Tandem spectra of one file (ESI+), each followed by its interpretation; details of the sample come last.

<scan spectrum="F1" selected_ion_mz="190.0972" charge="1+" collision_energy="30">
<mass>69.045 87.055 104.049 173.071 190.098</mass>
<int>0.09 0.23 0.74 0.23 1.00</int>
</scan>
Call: Ion C10H12N3O+, likely [M+H]+ of C10H11N3O; structure open. Confidence 0.98.
Peak formulas, by exact mass: 190.098 precursor; 173.071 C10H9N2O+ loss of NH3; 104.049 C7H6N+ loss of C3H6N2O; 87.055 C3H7N2O+ loss of C7H5N; 69.045 C3H5N2+ loss of C7H7NO

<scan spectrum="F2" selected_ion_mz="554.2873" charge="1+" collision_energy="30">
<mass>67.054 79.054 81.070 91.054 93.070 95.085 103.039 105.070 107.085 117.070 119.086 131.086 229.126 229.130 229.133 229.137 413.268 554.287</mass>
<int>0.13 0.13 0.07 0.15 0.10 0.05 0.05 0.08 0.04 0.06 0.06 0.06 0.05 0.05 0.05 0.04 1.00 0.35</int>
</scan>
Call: C28H45NO8P+ fits the precursor and fragments; [M+H]+ of C28H44NO8P. Structure not assigned.
Peak formulas, by exact mass: 554.287 precursor; 413.268 C26H37O4+ loss of C2H8NO4P; 131.086 C10H11+; 119.086 C9H11+; 117.070 C9H9+; 107.085 C8H11+; 105.070 C8H9+; 103.039 C4H7O3+; 95.085 C7H11+; 93.070 C7H9+; 91.054 C7H7+; 81.070 C6H9+; 79.054 C6H7+; 67.054 C5H7+

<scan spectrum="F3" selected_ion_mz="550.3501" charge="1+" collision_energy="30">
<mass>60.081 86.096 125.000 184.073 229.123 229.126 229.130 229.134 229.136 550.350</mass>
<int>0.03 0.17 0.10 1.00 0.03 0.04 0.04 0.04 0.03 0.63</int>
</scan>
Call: The ion is C27H53NO8P+. Confidence 1.00.
Peak formulas, by exact mass: 550.350 precursor; 184.073 C5H15NO4P+; 125.000 C2H6O4P+; 86.096 C5H12N+
